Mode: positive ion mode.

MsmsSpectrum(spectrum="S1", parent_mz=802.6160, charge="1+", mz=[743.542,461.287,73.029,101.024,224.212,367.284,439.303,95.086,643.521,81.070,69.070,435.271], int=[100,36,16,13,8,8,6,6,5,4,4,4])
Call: Ion formula C46H85NNaO8+; adduct and structure open. Another ion of the same compound would help confirm this. Eluted at 7.0 min.
Peak formulas, by exact mass: 743.542 = C43H76NaO8+ (C3H9N lost); 461.287 = C25H42NaO6+; 439.303 = C23H44NaO6+; 435.271 = C23H40NaO6+; 367.284 = C22H39O4+; 101.024 = C4H5O3+; 95.086 = C7H11+; 81.070 = C6H9+; 73.029 = C3H5O2+; 69.070 = C5H9+

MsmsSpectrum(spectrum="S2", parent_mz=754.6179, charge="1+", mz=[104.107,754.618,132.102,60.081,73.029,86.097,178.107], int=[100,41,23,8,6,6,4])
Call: Best ion formula, uncertain: C44H84NO8+. Eluted at 7.1 min.
Peak formulas, by exact mass: 754.618 = C44H84NO8+ precursor; 178.107 = C7H16NO4+; 132.102 = C6H14NO2+; 104.107 = C5H14NO+; 86.097 = C5H12N+; 73.029 = C3H5O2+; 60.081 = C3H10N+

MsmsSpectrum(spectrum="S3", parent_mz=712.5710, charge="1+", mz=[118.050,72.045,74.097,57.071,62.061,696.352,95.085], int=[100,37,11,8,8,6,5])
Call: Best formula C41H77NO8 as [M+H]+; not identified further. Eluted at 7.0 min.
Peak formulas, by exact mass: 118.050 = C4H8NO3+; 95.085 = C7H11+; 74.097 = C4H12N+; 72.045 = C3H6NO+; 62.061 = C2H8NO+; 57.071 = C4H9+

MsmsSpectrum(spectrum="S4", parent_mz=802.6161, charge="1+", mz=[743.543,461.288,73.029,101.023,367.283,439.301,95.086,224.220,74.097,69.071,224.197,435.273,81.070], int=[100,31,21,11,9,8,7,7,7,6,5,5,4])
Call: Ion formula C46H85NNaO8+; adduct and structure open. Another ion of the same compound would help confirm this. Eluted at 7.1 min.
Peak formulas, by exact mass: 743.543 = C43H76NaO8+ (C3H9N lost); 461.288 = C25H42NaO6+; 439.301 = C32H39O+; 435.273 = C23H40NaO6+; 101.023 = C4H5O3+; 95.086 = C7H11+; 81.070 = C6H9+; 74.097 = C4H12N+; 73.029 = C3H5O2+; 69.071 = C5H9+

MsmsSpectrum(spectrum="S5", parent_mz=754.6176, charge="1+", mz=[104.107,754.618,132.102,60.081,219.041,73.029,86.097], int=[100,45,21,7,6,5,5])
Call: Best ion formula, uncertain: C44H84NO8+. Eluted at 7.0 min.
Peak formulas, by exact mass: 754.618 = C44H84NO8+ precursor; 132.102 = C6H14NO2+; 104.107 = C5H14NO+; 86.097 = C5H12N+; 73.029 = C3H5O2+; 60.081 = C3H10N+

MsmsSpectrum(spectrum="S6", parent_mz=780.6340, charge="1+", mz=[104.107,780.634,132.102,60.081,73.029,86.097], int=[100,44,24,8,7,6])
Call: Ion C46H86NO8+, likely [M]+ of C46H86NO8; structure open. Class: Glycerolipids. Eluted at 7.2 min.
Peak formulas, by exact mass: 780.634 = C46H86NO8+ precursor; 132.102 = C6H14NO2+; 104.107 = C5H14NO+; 86.097 = C5H12N+; 73.029 = C3H5O2+; 60.081 = C3H10N+

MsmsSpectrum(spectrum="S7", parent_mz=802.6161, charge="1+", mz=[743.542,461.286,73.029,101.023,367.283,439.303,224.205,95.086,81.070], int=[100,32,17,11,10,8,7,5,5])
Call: Ion formula C46H85NNaO8+; adduct and structure open. Another ion of the same compound would help confirm this. Eluted at 7.2 min.
Peak formulas, by exact mass: 743.542 = C43H76NaO8+ (C3H9N lost); 439.303 = C23H44NaO6+; 367.283 = C20H40NaO4+; 101.023 = C4H5O3+; 95.086 = C7H11+; 81.070 = C6H9+; 73.029 = C3H5O2+

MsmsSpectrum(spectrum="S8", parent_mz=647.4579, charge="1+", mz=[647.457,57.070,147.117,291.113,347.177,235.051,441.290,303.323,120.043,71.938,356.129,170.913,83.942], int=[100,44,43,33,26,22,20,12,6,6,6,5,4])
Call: Ion C42H64O3P+, likely [M+H]+ of C42H63O3P; structure open. Class: Benzene and substituted derivatives. Eluted at 7.0 min.
Peak formulas, by exact mass: 647.457 = C42H64O3P+ precursor; 347.177 = C20H28O3P+; 235.051 = C12H12O3P+; 147.117 = C11H15+; 57.070 = C4H9+
Possible structures for C42H63O3P [M+H]+ (probability): Irgafos 168, CC(C)(C)c1ccc(OP(Oc2ccc(C(C)(C)C)cc2C(C)(C)C)Oc2ccc(C(C)(C)C)cc2C(C)(C)C)c(C(C)(C)C)c1 0.30; tris(3,5-ditert-butylphenyl) phosphite, CC(C)(C)c1cc(OP(Oc2cc(C(C)(C)C)cc(C(C)(C)C)c2)Oc2cc(C(C)(C)C)cc(C(C)(C)C)c2)cc(C(C)(C)C)c1 0.07; none of these 0.63

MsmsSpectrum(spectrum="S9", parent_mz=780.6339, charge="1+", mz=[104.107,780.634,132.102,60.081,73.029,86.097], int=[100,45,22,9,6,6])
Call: Ion C46H86NO8+, likely [M]+ of C46H86NO8; structure open. Class: Glycerolipids. Eluted at 7.0 min.
Peak formulas, by exact mass: 780.634 = C46H86NO8+ precursor; 132.102 = C6H14NO2+; 104.107 = C5H14NO+; 86.097 = C5H12N+; 73.029 = C3H5O2+; 60.081 = C3H10N+

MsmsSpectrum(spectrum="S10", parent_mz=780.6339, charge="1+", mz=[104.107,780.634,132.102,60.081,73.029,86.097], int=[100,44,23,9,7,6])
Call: Ion C46H86NO8+, likely [M]+ of C46H86NO8; structure open. Class: Glycerolipids. Eluted at 7.1 min.
Peak formulas, by exact mass: 780.634 = C46H86NO8+ precursor; 132.102 = C6H14NO2+; 104.107 = C5H14NO+; 86.097 = C5H12N+; 73.029 = C3H5O2+; 60.081 = C3H10N+

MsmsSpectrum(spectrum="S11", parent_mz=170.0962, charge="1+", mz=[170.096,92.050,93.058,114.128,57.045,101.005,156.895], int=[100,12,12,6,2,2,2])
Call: Ion formula C12H12N+; adduct and structure open. Class: Benzene and substituted derivatives. Eluted at 7.1 min.
Peak formulas, by exact mass: 170.096 = C12H12N+ precursor; 93.058 = C6H7N+•; 92.050 = C6H6N+ (C6H6 lost)

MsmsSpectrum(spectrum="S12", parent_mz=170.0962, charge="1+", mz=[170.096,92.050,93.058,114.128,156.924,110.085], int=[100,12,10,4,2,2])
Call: Ion formula C12H12N+; adduct and structure open. Class: Benzene and substituted derivatives. Eluted at 7.0 min.
Peak formulas, by exact mass: 170.096 = C12H12N+ precursor; 93.058 = C6H7N+•; 92.050 = C6H6N+ (C6H6 lost)

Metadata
Instrument: Q Exactive HF
Method: Q Exactive HF
Run type: blank
Title: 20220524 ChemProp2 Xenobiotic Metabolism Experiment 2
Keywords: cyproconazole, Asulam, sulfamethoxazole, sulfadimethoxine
